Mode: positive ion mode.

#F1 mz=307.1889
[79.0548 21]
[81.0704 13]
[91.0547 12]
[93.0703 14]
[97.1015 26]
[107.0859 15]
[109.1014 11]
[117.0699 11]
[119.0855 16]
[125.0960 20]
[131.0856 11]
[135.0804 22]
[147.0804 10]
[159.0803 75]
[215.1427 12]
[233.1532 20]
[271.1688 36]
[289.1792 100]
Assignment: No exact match. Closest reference: 8-{5-[(3E)-2-(acetyloxy)pent-3-en-1-yl]-1-hydroxy-4-oxocyclopent-2-en-1-yl}octanoic acid, CC=CC(CC1C(=O)C=CC1(O)CCCCCCCC(=O)O)OC(C)=O ([M+H-H2O]+ 349.2010), shifted by -42.0106 (-C2H2O). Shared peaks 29, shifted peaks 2. That gives C18H27O4+. The link is tentative. Observed at 5.0 min.
Assigned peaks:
289.1792 C18H25O3+ loss of H2O
271.1688 C18H23O2+ loss of 2 H2O
159.0803 C11H11O+
147.0804 C10H11O+
131.0856 C10H11+
119.0855 C9H11+
117.0699 C9H9+
107.0859 C8H11+
97.1015 C7H13+
93.0703 C7H9+
91.0547 C7H7+
81.0704 C6H9+
79.0548 C6H7+

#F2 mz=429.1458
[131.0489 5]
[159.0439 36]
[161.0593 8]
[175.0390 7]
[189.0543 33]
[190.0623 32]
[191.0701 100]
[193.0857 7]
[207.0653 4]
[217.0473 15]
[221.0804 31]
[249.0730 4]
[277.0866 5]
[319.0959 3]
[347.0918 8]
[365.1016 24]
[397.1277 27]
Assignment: Not annotated. Observed at 5.0 min.

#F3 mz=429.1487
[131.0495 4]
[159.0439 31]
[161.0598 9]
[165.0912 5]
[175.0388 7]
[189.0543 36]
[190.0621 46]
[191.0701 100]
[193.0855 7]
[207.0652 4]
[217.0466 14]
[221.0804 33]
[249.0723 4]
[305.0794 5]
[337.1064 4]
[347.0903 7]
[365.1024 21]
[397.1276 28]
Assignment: No annotation. Observed at 5.1 min.

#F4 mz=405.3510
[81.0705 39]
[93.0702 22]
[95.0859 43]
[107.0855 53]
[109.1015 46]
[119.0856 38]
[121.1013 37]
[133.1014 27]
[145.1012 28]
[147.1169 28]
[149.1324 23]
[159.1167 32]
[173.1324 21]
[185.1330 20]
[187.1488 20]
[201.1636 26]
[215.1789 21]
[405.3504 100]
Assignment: The ion is C30H45+. (p = 0.98). Observed at 5.1 min.
Ranked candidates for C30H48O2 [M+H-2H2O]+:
0.11 Ganodermadiol, CC(=CCCC(C)C1CCC2(C)C3=CCC4C(C)(CCC(O)C4(C)C)C3=CCC12C)CO
0.89 something else
Assigned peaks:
405.3504 C30H45+ (precursor)
215.1789 C16H23+
201.1636 C15H21+
187.1488 C14H19+
185.1330 C14H17+
173.1324 C13H17+
159.1167 C12H15+
149.1324 C11H17+
147.1169 C11H15+
145.1012 C11H13+
133.1014 C10H13+
121.1013 C9H13+
119.0856 C9H11+
109.1015 C8H13+
107.0855 C8H11+
95.0859 C7H11+
93.0702 C7H9+
81.0705 C6H9+

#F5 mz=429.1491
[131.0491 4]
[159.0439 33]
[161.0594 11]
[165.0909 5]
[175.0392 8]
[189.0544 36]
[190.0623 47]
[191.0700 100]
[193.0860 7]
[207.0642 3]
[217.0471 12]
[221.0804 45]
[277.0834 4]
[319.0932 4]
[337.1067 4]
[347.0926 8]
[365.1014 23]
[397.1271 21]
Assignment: Not annotated. Observed at 5.2 min.

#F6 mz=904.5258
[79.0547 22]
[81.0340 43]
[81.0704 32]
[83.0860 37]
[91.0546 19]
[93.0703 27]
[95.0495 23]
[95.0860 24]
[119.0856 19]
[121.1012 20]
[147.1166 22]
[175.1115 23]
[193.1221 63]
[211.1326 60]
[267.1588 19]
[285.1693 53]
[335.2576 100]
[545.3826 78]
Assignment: Ion C45H78NO17+, likely [M+NH4]+ of C45H74O17; structure open. (p = 0.97). Observed at 5.8 min.
Assigned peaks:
545.3826 C33H53O6+
335.2576 C21H35O3+
285.1693 C15H25O5+
267.1588 C15H23O4+
211.1326 C12H19O3+
193.1221 C12H17O2+
175.1115 C12H15O+
147.1166 C11H15+
121.1012 C9H13+
119.0856 C9H11+
95.0860 C7H11+
95.0495 C6H7O+
93.0703 C7H9+
91.0546 C7H7+
83.0860 C6H11+
81.0704 C6H9+
81.0340 C5H5O+
79.0547 C6H7+

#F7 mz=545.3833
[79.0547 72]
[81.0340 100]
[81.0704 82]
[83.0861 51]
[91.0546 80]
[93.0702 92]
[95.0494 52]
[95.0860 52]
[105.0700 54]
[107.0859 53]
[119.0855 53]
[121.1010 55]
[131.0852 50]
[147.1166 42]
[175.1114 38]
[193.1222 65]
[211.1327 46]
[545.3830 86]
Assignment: The ion is C33H53O6+. (p = 0.92) Co-elutes with F6, which gives this ion as a fragment: possibly formed in the source. Observed at 5.8 min.
Assigned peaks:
545.3830 C33H53O6+ (precursor)
211.1327 C12H19O3+
193.1222 C12H17O2+
175.1114 C12H15O+
147.1166 C11H15+
131.0852 C10H11+
121.1010 C9H13+
119.0855 C9H11+
107.0859 C8H11+
105.0700 C8H9+
95.0860 C7H11+
95.0494 C6H7O+
93.0702 C7H9+
91.0546 C7H7+
83.0861 C6H11+
81.0704 C6H9+
81.0340 C5H5O+
79.0547 C6H7+

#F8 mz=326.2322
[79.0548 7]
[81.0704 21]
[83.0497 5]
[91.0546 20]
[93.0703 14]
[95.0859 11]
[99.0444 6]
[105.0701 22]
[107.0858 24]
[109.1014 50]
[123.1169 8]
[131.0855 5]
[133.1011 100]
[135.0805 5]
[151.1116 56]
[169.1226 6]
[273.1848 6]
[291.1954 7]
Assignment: The ion is C18H32NO4+. (p = 1.00). Observed at 5.9 min.
Assigned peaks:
291.1954 C18H27O3+ loss of H2O + NH3
273.1848 C18H25O2+ loss of 2 H2O + NH3
169.1226 C10H17O2+
151.1116 C10H15O+
135.0805 C9H11O+
133.1011 C10H13+
131.0855 C10H11+
123.1169 C9H15+
109.1014 C8H13+
107.0858 C8H11+
105.0701 C8H9+
99.0444 C5H7O2+
95.0859 C7H11+
93.0703 C7H9+
91.0546 C7H7+
83.0497 C5H7O+
81.0704 C6H9+
79.0548 C6H7+

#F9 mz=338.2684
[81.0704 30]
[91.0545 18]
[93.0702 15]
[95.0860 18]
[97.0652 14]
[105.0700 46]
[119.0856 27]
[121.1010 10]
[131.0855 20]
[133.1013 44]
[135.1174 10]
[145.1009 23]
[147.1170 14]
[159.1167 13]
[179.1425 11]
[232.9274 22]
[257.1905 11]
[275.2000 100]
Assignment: The ion is C20H36NO3+. (p = 1.00). Observed at 6.0 min.
Assigned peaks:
275.2000 C18H27O2+ loss of C2H9NO
257.1905 C18H25O+ loss of C2H11NO2
179.1425 C12H19O+
159.1167 C12H15+
147.1170 C11H15+
145.1009 C11H13+
135.1174 C10H15+
133.1013 C10H13+
131.0855 C10H11+
121.1010 C9H13+
119.0856 C9H11+
105.0700 C8H9+
97.0652 C6H9O+
95.0860 C7H11+
93.0702 C7H9+
91.0545 C7H7+
81.0704 C6H9+

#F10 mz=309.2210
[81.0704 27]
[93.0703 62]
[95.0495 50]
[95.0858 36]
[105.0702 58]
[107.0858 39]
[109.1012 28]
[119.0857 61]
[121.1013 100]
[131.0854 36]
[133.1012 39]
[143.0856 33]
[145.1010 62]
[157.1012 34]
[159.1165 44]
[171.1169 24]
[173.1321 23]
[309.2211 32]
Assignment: The ion is C22H29O+. (p = 0.97). Observed at 6.2 min.
Assigned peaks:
309.2211 C22H29O+ (precursor)
173.1321 C13H17+
171.1169 C13H15+
159.1165 C12H15+
157.1012 C12H13+
145.1010 C11H13+
143.0856 C11H11+
133.1012 C10H13+
131.0854 C10H11+
121.1013 C9H13+
119.0857 C9H11+
109.1012 C8H13+
107.0858 C8H11+
105.0702 C8H9+
95.0858 C7H11+
95.0495 C6H7O+
93.0703 C7H9+
81.0704 C6H9+

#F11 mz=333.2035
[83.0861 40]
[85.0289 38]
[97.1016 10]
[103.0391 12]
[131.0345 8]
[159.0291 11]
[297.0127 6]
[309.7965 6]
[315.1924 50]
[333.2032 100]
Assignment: Ion C18H30NaO4+, likely [M+Na]+ of C18H30O4; structure open. Another ion of the same compound would help confirm this. (p = 0.92). Observed at 6.3 min.
Assigned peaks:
333.2032 C18H30NaO4+ (precursor)
315.1924 C18H28NaO3+ loss of H2O
131.0345 C5H7O4+
103.0391 C4H7O3+
97.1016 C7H13+
85.0289 C4H5O2+
83.0861 C6H11+

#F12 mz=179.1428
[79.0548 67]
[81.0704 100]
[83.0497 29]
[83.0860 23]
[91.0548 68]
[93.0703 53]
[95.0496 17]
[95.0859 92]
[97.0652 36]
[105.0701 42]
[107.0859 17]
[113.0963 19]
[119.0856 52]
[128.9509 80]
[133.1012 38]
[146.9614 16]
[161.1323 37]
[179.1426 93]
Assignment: The ion is C12H19O+. (p = 1.00). Observed at 6.4 min.
Assigned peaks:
179.1426 C12H19O+ (precursor)
161.1323 C12H17+ loss of H2O
133.1012 C10H13+ loss of C2H6O
119.0856 C9H11+ loss of C3H8O
113.0963 C7H13O+ loss of C5H6
107.0859 C8H11+ loss of C4H8O
105.0701 C8H9+ loss of C4H10O
97.0652 C6H9O+ loss of C6H10
95.0859 C7H11+ loss of C5H8O
95.0496 C6H7O+ loss of C6H12
93.0703 C7H9+ loss of C5H10O
91.0548 C7H7+ loss of C5H12O
83.0860 C6H11+ loss of C6H8O
83.0497 C5H7O+ loss of C7H12
81.0704 C6H9+ loss of C6H10O
79.0548 C6H7+

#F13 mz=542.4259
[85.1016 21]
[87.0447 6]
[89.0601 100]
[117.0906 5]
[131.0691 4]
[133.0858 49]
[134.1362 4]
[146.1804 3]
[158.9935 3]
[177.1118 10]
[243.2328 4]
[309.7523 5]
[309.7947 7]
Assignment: Ion C27H60NO9+, likely [M+NH4]+ of C27H56O9; structure open. Class: Organooxygen compounds. (p = 0.94). Observed at 6.6 min.
Assigned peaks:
177.1118 C8H17O4+
133.0858 C6H13O3+
117.0906 C6H13O2+
89.0601 C4H9O2+
87.0447 C4H7O2+
85.1016 C6H13+

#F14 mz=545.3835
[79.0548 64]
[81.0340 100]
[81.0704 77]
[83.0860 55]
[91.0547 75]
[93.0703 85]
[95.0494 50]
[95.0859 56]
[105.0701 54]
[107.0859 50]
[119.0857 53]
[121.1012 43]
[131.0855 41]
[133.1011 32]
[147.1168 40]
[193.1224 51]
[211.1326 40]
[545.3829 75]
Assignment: The ion is C33H53O6+. (p = 0.92). Observed at 6.7 min.
Assigned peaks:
545.3829 C33H53O6+ (precursor)
211.1326 C12H19O3+
193.1224 C12H17O2+
147.1168 C11H15+
133.1011 C10H13+
131.0855 C10H11+
121.1012 C9H13+
119.0857 C9H11+
107.0859 C8H11+
105.0701 C8H9+
95.0859 C7H11+
95.0494 C6H7O+
93.0703 C7H9+
91.0547 C7H7+
83.0860 C6H11+
81.0704 C6H9+
81.0340 C5H5O+
79.0548 C6H7+

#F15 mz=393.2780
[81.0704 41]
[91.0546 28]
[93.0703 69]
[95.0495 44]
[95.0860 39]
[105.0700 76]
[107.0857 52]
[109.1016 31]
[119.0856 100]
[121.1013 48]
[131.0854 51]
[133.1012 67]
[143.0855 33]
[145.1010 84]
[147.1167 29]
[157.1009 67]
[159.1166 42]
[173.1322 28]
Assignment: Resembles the [M+H-H2O]+ spectrum of 21,21-O-dihydroophiobolin G (CC(C)=CC=CC(C)C1CCC2(C)CC3C(C)=CC(=O)C3C(CO)=CCC12, m/z 351.2682); the precursor differs by +C2H2O. 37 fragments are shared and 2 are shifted. Ion formula C27H37O2+. The link is tentative. Observed at 7.7 min.
Assigned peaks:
173.1322 C13H17+
159.1166 C12H15+
157.1009 C12H13+
147.1167 C11H15+
145.1010 C11H13+
143.0855 C11H11+
133.1012 C10H13+
131.0854 C10H11+
121.1013 C9H13+
119.0856 C9H11+
109.1016 C8H13+
107.0857 C8H11+
105.0700 C8H9+
95.0860 C7H11+
95.0495 C6H7O+
93.0703 C7H9+
91.0546 C7H7+
81.0704 C6H9+

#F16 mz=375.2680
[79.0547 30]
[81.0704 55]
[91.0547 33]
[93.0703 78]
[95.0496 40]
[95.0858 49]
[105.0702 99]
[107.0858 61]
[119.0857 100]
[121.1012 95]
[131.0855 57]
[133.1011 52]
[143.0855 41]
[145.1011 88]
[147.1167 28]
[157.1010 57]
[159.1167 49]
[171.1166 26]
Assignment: Tentative composition C27H35O+. (p = 0.74). Observed at 7.7 min.
Assigned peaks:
171.1166 C13H15+
159.1167 C12H15+
157.1010 C12H13+
147.1167 C11H15+
145.1011 C11H13+
143.0855 C11H11+
133.1011 C10H13+
131.0855 C10H11+
121.1012 C9H13+
119.0857 C9H11+
107.0858 C8H11+
105.0702 C8H9+
95.0858 C7H11+
95.0496 C6H7O+
93.0703 C7H9+
91.0547 C7H7+
81.0704 C6H9+
79.0547 C6H7+

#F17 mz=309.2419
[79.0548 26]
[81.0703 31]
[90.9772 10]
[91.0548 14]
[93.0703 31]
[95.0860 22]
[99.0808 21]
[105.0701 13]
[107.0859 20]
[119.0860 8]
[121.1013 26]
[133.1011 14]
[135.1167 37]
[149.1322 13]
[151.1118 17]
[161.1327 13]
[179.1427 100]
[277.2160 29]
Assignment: The ion is C19H33O3+. Class: Fatty Acyls. (p = 1.00). Observed at 8.0 min.
Assigned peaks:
277.2160 C18H29O2+ loss of CH4O
179.1427 C12H19O+
161.1327 C12H17+
151.1118 C10H15O+
149.1322 C11H17+
135.1167 C10H15+
133.1011 C10H13+
121.1013 C9H13+
119.0860 C9H11+
107.0859 C8H11+
105.0701 C8H9+
99.0808 C6H11O+
95.0860 C7H11+
93.0703 C7H9+
91.0548 C7H7+
81.0703 C6H9+
79.0548 C6H7+

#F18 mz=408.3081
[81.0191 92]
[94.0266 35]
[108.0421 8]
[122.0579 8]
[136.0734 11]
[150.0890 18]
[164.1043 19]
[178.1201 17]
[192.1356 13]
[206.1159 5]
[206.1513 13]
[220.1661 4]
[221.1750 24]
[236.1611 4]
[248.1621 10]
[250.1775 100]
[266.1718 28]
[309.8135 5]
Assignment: No annotation. Observed at 9.0 min.

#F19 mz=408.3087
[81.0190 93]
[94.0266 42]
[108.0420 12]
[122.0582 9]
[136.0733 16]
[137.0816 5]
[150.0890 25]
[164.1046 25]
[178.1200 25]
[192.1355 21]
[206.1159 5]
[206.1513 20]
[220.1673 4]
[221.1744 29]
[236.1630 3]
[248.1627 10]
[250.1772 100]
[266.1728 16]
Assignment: Unknown. Observed at 9.1 min.

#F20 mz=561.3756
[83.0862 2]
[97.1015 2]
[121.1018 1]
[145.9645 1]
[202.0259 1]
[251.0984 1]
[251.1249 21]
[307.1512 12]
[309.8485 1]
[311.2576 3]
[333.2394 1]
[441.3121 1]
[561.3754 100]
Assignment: Ion C31H54NaO7+, likely [M+Na]+ of C31H54O7; structure open. Class: Glycerolipids. (p = 0.95). Observed at 9.2 min.
Assigned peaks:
561.3754 C31H54NaO7+ (precursor)
333.2394 C19H34NaO3+
311.2576 C19H35O3+
307.1512 C15H24NaO5+
251.1249 C12H20NaO4+
97.1015 C7H13+
83.0862 C6H11+

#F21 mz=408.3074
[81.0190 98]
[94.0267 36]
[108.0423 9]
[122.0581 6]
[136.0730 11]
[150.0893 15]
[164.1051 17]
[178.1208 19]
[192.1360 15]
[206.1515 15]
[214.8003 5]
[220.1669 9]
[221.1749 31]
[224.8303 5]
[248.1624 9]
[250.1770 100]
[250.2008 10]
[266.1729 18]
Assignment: No annotation. Observed at 9.2 min.

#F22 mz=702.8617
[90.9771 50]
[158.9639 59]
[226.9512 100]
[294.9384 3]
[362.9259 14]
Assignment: Not annotated. Observed at 9.7 min.

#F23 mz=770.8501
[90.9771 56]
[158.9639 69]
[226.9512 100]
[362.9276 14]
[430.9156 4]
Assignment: Not annotated. Observed at 9.8 min.

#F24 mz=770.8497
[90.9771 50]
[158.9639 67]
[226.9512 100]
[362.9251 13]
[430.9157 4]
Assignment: Not annotated. Observed at 10.0 min.

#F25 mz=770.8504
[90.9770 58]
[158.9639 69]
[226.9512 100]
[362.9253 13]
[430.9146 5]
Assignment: Not annotated. Observed at 10.1 min.

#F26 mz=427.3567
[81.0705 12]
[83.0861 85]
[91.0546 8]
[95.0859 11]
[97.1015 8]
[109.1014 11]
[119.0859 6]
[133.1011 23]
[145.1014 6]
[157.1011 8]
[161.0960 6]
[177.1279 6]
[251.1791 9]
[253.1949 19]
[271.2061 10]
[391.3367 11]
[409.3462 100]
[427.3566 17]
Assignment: The ion is C29H47O2+. Class: Steroids and steroid derivatives. (p = 0.98). Observed at 10.2 min.
Assigned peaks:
427.3566 C29H47O2+ (precursor)
409.3462 C29H45O+ loss of H2O
391.3367 C29H43+ loss of 2 H2O
271.2061 C19H27O+
253.1949 C19H25+
177.1279 C12H17O+
161.0960 C11H13O+
157.1011 C12H13+
145.1014 C11H13+
133.1011 C10H13+
119.0859 C9H11+
109.1014 C8H13+
97.1015 C7H13+
95.0859 C7H11+
91.0546 C7H7+
83.0861 C6H11+
81.0705 C6H9+

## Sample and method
Organism or sample type: Stachytarpheta cayennensis
Instrument: Q Exactive
Method: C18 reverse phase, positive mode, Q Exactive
Extract: methanol-water (4:1)
Latitude and longitude as deposited: 21.59 N, 157.96 W
Material: plant
Title: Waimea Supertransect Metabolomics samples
